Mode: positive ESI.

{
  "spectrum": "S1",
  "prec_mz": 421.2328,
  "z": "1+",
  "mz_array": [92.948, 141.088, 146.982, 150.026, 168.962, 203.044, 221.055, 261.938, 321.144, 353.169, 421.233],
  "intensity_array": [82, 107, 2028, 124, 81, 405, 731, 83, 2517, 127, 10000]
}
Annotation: C18H39NaO7P+; most likely C18H39O7P as [M+Na]+. No structure assigned. Likely class: Organic phosphoric acids and derivatives. Estimated probability 1.00. Elutes at 30.2 min.
Peak formulas, by exact mass: 421.233: precursor | 321.144: C12H27NaO6P+ | 221.055: C6H15NaO5P+ | 203.044: C6H13NaO4P+ | 146.982: C2H5NaO4P+ | 141.088: C6H14NaO2+
Chance of each structure for C18H39O7P [M+Na]+: Tri(butoxyethyl)phosphate, CCCCOCCOP(=O)(OCCOCCCC)OCCOCCCC (0.17) | something else (0.83)

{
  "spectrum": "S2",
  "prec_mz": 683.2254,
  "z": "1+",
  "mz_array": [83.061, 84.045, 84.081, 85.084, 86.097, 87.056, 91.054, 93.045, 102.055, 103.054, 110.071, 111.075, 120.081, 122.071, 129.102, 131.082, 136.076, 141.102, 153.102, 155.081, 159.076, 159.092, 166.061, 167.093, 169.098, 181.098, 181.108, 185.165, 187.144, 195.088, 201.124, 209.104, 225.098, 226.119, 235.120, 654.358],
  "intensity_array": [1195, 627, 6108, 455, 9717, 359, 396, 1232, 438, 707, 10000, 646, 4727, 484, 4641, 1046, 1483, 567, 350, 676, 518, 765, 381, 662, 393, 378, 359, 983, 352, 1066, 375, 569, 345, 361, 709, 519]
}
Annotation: C25H39N4O18+ fits the precursor and fragments; [M+H]+ of C25H38N4O18. Structure not assigned. Elutes at 28.5 min.
Peak formulas, by exact mass: 235.120: C11H15N4O2+ | 209.104: C9H13N4O2+ | 185.165: C10H21N2O+ | 167.093: C7H11N4O+ | 159.092: C10H11N2+ | 159.076: C6H11N2O3+ | 155.081: C7H11N2O2+ | 141.102: C7H13N2O+ | 136.076: C8H10NO+ | 131.082: C5H11N2O2+ | 129.102: C6H13N2O+ | 122.071: C6H8N3+ | 120.081: C8H10N+ | 110.071: C5H8N3+ | 103.054: C8H7+ | 102.055: C4H8NO2+ | 93.045: C5H5N2+ | 86.097: C5H12N+ | 84.081: C5H10N+ | 84.045: C4H6NO+ | 83.061: C4H7N2+

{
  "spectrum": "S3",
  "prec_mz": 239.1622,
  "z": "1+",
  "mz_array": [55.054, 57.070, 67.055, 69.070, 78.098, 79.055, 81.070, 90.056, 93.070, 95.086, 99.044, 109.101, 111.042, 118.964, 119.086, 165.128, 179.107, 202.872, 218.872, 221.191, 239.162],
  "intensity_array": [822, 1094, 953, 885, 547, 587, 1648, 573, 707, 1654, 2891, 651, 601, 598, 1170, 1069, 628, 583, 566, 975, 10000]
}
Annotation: C12H24NaO3+; most likely C12H24O3 as [M+Na]+. No structure assigned. Likely class: Fatty Acyls. Estimated probability 0.91. Elutes at 29.5 min.
Peak formulas, by exact mass: 239.162: precursor | 165.128: C11H17O+ loss of CH7NaO2 | 119.086: C9H11+ | 111.042: C4H8NaO2+ | 109.101: C8H13+ | 99.044: C5H7O2+ | 95.086: C7H11+ | 93.070: C7H9+ | 81.070: C6H9+ | 79.055: C6H7+ | 69.070: C5H9+ | 67.055: C5H7+ | 57.070: C4H9+ | 55.054: C4H7+
Chance of each structure for C12H24O3 [M+Na]+: 12-Hydroxy lauric acid, O=C(O)CCCCCCCCCCCO (0.05) | 3-hydroxylauric acid, CCCCCCCCCC(O)CC(=O)O (0.04) | 2-hydroxyoctyl butanoate, CCCCCCC(O)COC(=O)CCC (0.03) | something else (0.88)

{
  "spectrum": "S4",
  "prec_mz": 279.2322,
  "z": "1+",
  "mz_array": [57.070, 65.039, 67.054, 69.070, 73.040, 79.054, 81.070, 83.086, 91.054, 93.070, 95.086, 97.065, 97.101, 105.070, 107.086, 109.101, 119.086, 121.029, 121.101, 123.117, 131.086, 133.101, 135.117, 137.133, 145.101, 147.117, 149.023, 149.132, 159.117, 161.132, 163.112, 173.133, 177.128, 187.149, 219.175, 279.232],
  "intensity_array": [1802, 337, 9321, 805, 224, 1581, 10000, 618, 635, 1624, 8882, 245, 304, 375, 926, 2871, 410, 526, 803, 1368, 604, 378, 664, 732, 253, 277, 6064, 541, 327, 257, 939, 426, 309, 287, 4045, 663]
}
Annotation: Composition C18H31O2+; not identified further. Likely class: Fatty Acyls. Estimated probability 1.00. Elutes at 30.2 min.
Peak formulas, by exact mass: 279.232: precursor | 219.175: C15H23O+ loss of C3H8O | 163.112: C11H15O+ | 149.132: C11H17+ | 137.133: C10H17+ | 135.117: C10H15+ | 131.086: C10H11+ | 123.117: C9H15+ | 121.101: C9H13+ | 119.086: C9H11+ | 109.101: C8H13+ | 107.086: C8H11+ | 95.086: C7H11+ | 93.070: C7H9+ | 91.054: C7H7+ | 83.086: C6H11+ | 81.070: C6H9+ | 79.054: C6H7+ | 69.070: C5H9+ | 67.054: C5H7+ | 57.070: C4H9+

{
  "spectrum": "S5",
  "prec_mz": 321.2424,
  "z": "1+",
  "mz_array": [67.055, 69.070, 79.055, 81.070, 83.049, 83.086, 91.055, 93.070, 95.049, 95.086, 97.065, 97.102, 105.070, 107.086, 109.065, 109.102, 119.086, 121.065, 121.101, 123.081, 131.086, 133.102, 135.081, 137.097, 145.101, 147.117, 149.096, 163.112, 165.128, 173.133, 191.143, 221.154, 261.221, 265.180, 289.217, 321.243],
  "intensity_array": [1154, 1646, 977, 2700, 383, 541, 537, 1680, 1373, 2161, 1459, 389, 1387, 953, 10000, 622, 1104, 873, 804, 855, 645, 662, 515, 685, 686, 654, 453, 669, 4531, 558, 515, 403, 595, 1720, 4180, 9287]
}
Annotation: Level 3: related to FA 18:3 methyl ester, with +CO (+27.9949 Da). That gives C20H32O3 ([M+H]+). The formula is firmer than the structure. Elutes at 31.2 min.
Peak formulas, by exact mass: 321.243: precursor | 289.217: C19H29O2+ loss of CH4O | 261.221: C18H29O+ loss of C2H4O2 | 191.143: C13H19O+ | 173.133: C13H17+ | 165.128: C11H17O+ | 163.112: C11H15O+ | 149.096: C10H13O+ | 147.117: C11H15+ | 145.101: C11H13+ | 137.097: C9H13O+ | 135.081: C9H11O+ | 133.102: C10H13+ | 131.086: C10H11+ | 123.081: C8H11O+ | 121.101: C9H13+ | 121.065: C8H9O+ | 119.086: C9H11+ | 109.102: C8H13+ | 109.065: C7H9O+ | 107.086: C8H11+ | 105.070: C8H9+ | 97.102: C7H13+ | 97.065: C6H9O+ | 95.086: C7H11+ | 95.049: C6H7O+ | 93.070: C7H9+ | 91.055: C7H7+ | 83.086: C6H11+ | 83.049: C5H7O+ | 81.070: C6H9+ | 79.055: C6H7+ | 69.070: C5H9+ | 67.055: C5H7+

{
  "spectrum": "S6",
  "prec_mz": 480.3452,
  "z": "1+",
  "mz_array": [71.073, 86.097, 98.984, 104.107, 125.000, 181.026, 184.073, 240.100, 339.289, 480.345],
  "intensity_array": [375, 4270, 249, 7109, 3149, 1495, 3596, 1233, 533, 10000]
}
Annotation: C24H51NO6P+; most likely C24H50NO6P as [M+H]+. No structure assigned. Likely class: Glycerophospholipids. Estimated probability 0.97. Elutes at 31.3 min.
Peak formulas, by exact mass: 480.345: precursor | 339.289: C21H39O3+ | 240.100: C8H19NO5P+ | 184.073: C5H15NO4P+ | 181.026: C5H10O5P+ | 125.000: C2H6O4P+ | 104.107: C5H14NO+ | 86.097: C5H12N+

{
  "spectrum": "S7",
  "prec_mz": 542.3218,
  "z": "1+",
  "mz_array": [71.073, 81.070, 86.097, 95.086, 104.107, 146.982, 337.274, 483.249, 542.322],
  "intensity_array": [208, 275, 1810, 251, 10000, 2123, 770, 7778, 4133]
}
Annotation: C26H50NNaO7P+; most likely C26H50NO7P as [M+Na]+. No structure assigned. Likely class: Glycerophospholipids. Estimated probability 0.99. Elutes at 30.7 min.
Peak formulas, by exact mass: 542.322: precursor | 483.249: C23H41NaO7P+ loss of C3H9N | 337.274: C21H37O3+ | 146.982: C2H5NaO4P+ | 104.107: C5H14NO+ | 86.097: C5H12N+

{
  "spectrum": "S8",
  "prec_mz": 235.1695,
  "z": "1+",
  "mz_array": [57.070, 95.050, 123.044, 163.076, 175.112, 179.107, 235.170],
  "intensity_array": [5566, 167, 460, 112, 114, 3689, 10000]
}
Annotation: Composition C15H23O2+; not identified further. Estimated probability 1.00. Elutes at 29.8 min.
Peak formulas, by exact mass: 235.170: precursor | 179.107: C11H15O2+ loss of C4H8 | 123.044: C7H7O2+ | 57.070: C4H9+

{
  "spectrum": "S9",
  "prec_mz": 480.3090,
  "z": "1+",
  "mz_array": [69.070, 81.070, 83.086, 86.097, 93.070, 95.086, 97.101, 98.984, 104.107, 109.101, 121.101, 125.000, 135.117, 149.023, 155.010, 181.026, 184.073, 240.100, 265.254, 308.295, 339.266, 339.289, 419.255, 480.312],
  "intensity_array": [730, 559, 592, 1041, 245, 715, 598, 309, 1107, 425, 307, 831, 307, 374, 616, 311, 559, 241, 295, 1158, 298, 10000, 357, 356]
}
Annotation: Composition C23H47NO7P+; not identified further. Likely class: Glycerophospholipids. Estimated probability 1.00. Elutes at 31.2 min.
Peak formulas, by exact mass: 480.312: precursor | 339.289: C21H39O3+ | 308.295: C20H38NO+ | 184.073: C5H15NO4P+ | 155.010: C3H8O5P+ | 125.000: C2H6O4P+ | 109.101: C8H13+ | 104.107: C5H14NO+ | 97.101: C7H13+ | 95.086: C7H11+ | 86.097: C5H12N+ | 83.086: C6H11+ | 81.070: C6H9+ | 69.070: C5H9+

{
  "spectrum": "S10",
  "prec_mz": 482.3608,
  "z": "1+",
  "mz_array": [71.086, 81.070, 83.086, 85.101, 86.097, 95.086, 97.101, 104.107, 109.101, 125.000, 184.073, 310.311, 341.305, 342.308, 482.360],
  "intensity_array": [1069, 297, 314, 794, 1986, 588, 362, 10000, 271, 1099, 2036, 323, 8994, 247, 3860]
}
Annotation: Level 3: C24H52NO6P | [M+H]+ | LPC O-16:0 or isomer. (ether lysophosphatidylcholine). Elutes at 31.5 min.
Peak formulas, by exact mass: 482.360: precursor | 184.073: C5H15NO4P+ | 125.000: C2H6O4P+ | 104.107: C5H14NO+ | 86.097: C5H12N+ | 85.101: C6H13+ | 71.086: C5H11+

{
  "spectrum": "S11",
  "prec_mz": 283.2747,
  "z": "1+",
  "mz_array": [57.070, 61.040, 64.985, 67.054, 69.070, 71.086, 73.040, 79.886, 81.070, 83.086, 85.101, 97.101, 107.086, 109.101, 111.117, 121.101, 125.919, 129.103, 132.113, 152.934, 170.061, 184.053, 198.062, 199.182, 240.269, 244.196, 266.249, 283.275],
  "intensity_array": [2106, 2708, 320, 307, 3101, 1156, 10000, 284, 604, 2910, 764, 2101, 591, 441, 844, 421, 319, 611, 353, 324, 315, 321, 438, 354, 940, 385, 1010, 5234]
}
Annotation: C17H35N2O+; most likely C17H34N2O as [M+H]+. No structure assigned. Estimated probability 0.83. Elutes at 29.0 min.
Peak formulas, by exact mass: 283.275: precursor | 266.249: C17H32NO+ loss of NH3 | 240.269: C16H34N+ loss of HNCO | 129.103: C6H13N2O+ | 121.101: C9H13+ | 111.117: C8H15+ | 109.101: C8H13+ | 107.086: C8H11+ | 97.101: C7H13+ | 85.101: C6H13+ | 83.086: C6H11+ | 81.070: C6H9+ | 73.040: C2H5N2O+ | 71.086: C5H11+ | 69.070: C5H9+ | 57.070: C4H9+
Chance of each structure for C17H34N2O [M+H]+: [(Z)-hexadec-7-enyl]urea, CCCCCCCCC=CCCCCCCNC(N)=O (0.31) | something else (0.69)

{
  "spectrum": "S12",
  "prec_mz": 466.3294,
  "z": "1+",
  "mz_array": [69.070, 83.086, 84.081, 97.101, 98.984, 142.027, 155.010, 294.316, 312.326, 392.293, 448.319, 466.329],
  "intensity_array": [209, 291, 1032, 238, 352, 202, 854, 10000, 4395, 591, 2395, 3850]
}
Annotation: C23H49NO6P+; most likely C23H48NO6P as [M+H]+. No structure assigned. Likely class: Glycerophospholipids. Estimated probability 0.96. Elutes at 32.2 min.
Peak formulas, by exact mass: 466.329: precursor | 448.319: C23H47NO5P+ loss of H2O | 392.293: C20H43NO4P+ loss of C3H6O2 | 312.326: C20H42NO+ | 294.316: C20H40N+ | 155.010: C3H8O5P+ | 84.081: C5H10N+

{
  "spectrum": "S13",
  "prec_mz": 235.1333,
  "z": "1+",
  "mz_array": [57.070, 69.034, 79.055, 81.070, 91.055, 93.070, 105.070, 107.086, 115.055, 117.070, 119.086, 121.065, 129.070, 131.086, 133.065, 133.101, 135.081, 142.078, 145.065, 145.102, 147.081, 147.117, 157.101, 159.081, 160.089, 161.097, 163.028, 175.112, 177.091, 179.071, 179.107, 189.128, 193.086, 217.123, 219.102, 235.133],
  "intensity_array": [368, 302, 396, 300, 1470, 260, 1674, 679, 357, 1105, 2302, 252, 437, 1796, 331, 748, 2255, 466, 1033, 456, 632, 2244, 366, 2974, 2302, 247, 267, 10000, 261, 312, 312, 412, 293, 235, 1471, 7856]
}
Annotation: Level 3: related to the [M+H]+ ion of Arglabin, C=C1C(=O)OC2C1CCC1(C)OC13CC=C(C)C23, with -C (-12.0000 Da). That gives C14H18O3 ([M+H]+). The formula is firmer than the structure. Elutes at 29.5 min.
Peak formulas, by exact mass: 235.133: precursor | 217.123: C14H17O2+ loss of H2O | 189.128: C13H17O+ loss of CH2O2 | 175.112: C12H15O+ loss of C2H4O2 | 159.081: C11H11O+ loss of C3H8O2 | 157.101: C12H13+ loss of C2H6O3 | 147.117: C11H15+ loss of C3H4O3 | 147.081: C10H11O+ loss of C4H8O2 | 145.102: C11H13+ loss of C3H6O3 | 145.065: C10H9O+ loss of C4H10O2 | 133.101: C10H13+ | 133.065: C9H9O+ | 131.086: C10H11+ | 129.070: C10H9+ | 119.086: C9H11+ | 117.070: C9H9+ | 105.070: C8H9+ | 93.070: C7H9+ | 91.055: C7H7+ | 81.070: C6H9+ | 79.055: C6H7+

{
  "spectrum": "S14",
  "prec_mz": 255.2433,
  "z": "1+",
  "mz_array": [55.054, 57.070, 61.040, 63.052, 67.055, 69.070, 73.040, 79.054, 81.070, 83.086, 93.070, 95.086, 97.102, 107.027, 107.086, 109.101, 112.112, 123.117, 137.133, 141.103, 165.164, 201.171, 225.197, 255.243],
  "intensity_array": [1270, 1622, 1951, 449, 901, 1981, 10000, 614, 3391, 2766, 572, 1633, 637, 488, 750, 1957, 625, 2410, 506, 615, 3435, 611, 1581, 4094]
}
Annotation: Composition C15H31N2O+; not identified further. Estimated probability 0.92. Elutes at 28.7 min.
Peak formulas, by exact mass: 255.243: precursor | 225.197: C13H25N2O+ loss of C2H6 | 165.164: C12H21+ loss of C3H10N2O | 141.103: C7H13N2O+ | 137.133: C10H17+ | 123.117: C9H15+ | 112.112: C7H14N+ | 109.101: C8H13+ | 107.086: C8H11+ | 97.102: C7H13+ | 95.086: C7H11+ | 93.070: C7H9+ | 83.086: C6H11+ | 81.070: C6H9+ | 79.054: C6H7+ | 73.040: C2H5N2O+ | 69.070: C5H9+ | 67.055: C5H7+ | 57.070: C4H9+ | 55.054: C4H7+

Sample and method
Species: Mus musculus
Acquired on: Orbitrap ID-X
Study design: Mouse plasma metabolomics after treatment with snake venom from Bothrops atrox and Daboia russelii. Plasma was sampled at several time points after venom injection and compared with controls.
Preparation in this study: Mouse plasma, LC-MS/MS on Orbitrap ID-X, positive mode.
Method: positive mode, Orbitrap ID-X
Treatment: Daboia russelii venom
Time: 1 h
Material: plasma
Study: Snake Metabolomics bothrops Daboia
MassIVE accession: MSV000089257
